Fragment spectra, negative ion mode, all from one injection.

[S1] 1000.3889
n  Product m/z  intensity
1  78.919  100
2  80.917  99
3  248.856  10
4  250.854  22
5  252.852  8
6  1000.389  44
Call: No annotation.

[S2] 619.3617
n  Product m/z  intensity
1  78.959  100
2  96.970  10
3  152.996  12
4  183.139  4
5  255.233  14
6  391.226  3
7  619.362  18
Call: Composition C31H56O10P-; not identified further. Class: Glycerophospholipids.

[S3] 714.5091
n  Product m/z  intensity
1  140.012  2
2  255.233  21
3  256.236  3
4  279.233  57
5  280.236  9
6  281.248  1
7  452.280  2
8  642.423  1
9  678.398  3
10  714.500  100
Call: Fragment formulas: 279.233 C18H31O2-, 255.233 C16H31O2-. PE 16:0_18:2, C39H74NO8P, [M-H]-; phosphatidylethanolamine by its class-specific fragments.

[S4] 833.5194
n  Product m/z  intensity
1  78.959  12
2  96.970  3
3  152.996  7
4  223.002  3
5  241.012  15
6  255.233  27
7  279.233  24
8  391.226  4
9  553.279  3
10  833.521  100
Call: Assigned ions: 279.233 C18H31O2-, 255.233 C16H31O2-, 241.012 C6H10O8P-. phosphatidylinositol; PI 16:0_18:2; C43H79O13P; [M-H]-. Chain lengths come from the fragments; sn-positions and double-bond positions are open.

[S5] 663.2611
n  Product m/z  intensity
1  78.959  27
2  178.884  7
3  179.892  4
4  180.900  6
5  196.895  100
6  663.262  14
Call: Unassigned.

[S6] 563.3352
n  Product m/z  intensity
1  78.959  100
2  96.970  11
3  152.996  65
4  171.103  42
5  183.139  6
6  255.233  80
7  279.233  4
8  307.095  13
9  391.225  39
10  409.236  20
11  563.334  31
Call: Composition C28H52O9P-; not identified further. Class: Glycerophospholipids.

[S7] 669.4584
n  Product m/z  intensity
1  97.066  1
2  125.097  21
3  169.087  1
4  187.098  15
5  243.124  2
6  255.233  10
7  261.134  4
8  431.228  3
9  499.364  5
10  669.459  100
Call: Fragment formulas: 255.233 C16H31O2-, 187.098 C9H15O4-, 125.097 C8H13O-. Composition C37H65O10-; not identified further. Class: Glycerolipids.

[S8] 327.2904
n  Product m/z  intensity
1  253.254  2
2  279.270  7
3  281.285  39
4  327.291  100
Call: Fragment formulas: 281.285 C19H37O-, 279.270 C19H35O-, 253.254 C17H33O-. Composition C20H39O3-; not identified further. Class: Fatty Acyls.

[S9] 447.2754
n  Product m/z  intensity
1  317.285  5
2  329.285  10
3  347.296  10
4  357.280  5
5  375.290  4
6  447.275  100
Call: Peaks explained: 375.290 C24H39O3-, 357.280 C24H37O2-, 347.296 C23H39O2-, 329.285 C23H37O-, 317.285 C22H37O-. Ion C26H39O6-, likely [M-H]- of C26H40O6; structure open.
Chance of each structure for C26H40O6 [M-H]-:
- CC1=C(CCCCCCCCCCCCCCCCC2=C(C)C(O)OC2=O)C(=O)OC1=O (in silico) 6%
- CC(CCC(=O)O)C1CCC2C3CCC4CC(OC=O)CCC4(C)C3CC(OC=O)C12C 5%
- CC(CCC(=O)O)C1CCC2C3C(OC=O)CC4CC(OC=O)CCC4(C)C3CCC12C 3%
- CC1(CCO)CCCC2(C)C1CCC1(C)C3CC(C4=CC(=O)OC4O)OC(O)C3CCC12 (in silico) 3%
- other 83%

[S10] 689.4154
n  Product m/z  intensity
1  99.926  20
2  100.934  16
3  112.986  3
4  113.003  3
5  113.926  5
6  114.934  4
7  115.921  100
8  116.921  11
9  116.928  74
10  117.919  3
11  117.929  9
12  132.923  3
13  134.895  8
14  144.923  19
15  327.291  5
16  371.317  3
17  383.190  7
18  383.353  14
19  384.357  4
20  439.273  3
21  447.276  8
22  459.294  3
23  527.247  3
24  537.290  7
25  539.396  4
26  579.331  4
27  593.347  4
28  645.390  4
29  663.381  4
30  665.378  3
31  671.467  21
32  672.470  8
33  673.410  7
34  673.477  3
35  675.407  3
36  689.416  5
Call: Unknown.

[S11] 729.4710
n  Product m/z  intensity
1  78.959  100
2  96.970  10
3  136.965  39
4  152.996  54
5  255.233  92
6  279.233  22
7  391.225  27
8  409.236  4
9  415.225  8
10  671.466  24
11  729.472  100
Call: Fragment formulas: 671.466 C37H68O8P-, 391.225 C19H36O6P-, 255.233 C16H31O2-, 152.996 C3H6O5P-, 136.965 C2H2O5P-, 78.959 O3P-. Ion C39H70O10P-, likely [M-H]- of C39H71O10P; structure open. Class: Glycerophospholipids.
Chance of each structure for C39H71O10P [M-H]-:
- CCCCCC=CCC=CCCCCCCCC(=O)OC(COC(=O)CCCCCCCCCCCCCCC)COP(=O)(O)OCC(=O)O (in silico) 20%
- other 80%

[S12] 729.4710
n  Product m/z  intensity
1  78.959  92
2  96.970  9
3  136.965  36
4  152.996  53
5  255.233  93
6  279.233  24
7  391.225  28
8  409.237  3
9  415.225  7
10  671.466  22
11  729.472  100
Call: Main product ions: 255.233 C16H31O2-, 152.996 C3H6O5P-, 136.965 C2H2O5P-, 78.959 O3P-. Ion C39H70O10P-, likely [M-H]- of C39H71O10P; structure open. Class: Glycerophospholipids.
Chance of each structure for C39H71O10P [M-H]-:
- CCCCCC=CCC=CCCCCCCCC(=O)OC(COC(=O)CCCCCCCCCCCCCCC)COP(=O)(O)OCC(=O)O (in silico) 20%
- other 80%

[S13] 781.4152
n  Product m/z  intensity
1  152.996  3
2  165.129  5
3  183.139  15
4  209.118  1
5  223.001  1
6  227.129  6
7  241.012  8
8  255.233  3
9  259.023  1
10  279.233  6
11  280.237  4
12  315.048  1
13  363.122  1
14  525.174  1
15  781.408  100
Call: Unassigned.

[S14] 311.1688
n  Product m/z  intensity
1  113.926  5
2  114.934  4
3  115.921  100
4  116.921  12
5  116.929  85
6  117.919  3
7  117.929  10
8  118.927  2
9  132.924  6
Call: No annotation.

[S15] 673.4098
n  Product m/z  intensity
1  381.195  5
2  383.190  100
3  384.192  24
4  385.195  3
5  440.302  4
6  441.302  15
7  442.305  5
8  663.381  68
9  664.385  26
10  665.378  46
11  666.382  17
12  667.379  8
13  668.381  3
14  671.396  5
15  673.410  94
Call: Unassigned.

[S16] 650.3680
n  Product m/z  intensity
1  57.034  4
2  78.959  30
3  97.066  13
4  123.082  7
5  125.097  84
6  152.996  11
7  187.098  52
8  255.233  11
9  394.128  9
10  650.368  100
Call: Assigned ions: 187.098 C9H15O4-, 125.097 C8H13O-. Ion C31H57NO11P-, likely [M-H]- of C31H58NO11P; structure open. Class: Glycerophospholipids.
Chance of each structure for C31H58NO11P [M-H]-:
- CCCCCCCCCCCCCCCC(=O)OCC(COP(=O)(O)OCCNC=O)OC(=O)CCCCCCCC(=O)O (in silico) 19%
- other 81%

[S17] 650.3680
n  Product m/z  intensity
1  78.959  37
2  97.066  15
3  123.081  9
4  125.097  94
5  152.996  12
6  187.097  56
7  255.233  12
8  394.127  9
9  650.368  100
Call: Fragments: 187.097 C9H15O4-, 125.097 C8H13O-, 78.959 O3P-. Ion C31H57NO11P-, likely [M-H]- of C31H58NO11P; structure open. Class: Glycerophospholipids.
Chance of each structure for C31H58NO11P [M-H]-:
- CCCCCCCCCCCCCCCC(=O)OCC(COP(=O)(O)OCCNC=O)OC(=O)CCCCCCCC(=O)O (in silico) 19%
- other 81%

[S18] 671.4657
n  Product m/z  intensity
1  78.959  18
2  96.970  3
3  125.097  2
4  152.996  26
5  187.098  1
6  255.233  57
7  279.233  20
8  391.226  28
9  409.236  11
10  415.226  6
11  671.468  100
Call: Fragments: 391.226 C19H36O6P-, 255.233 C16H31O2-. phosphatidic acid; PA 16:0_18:2; C37H69O8P; [M-H]-. Chain lengths come from the fragments; sn-positions and double-bond positions are open. Co-elutes with S12, which gives this ion as a fragment: possibly formed in the source.
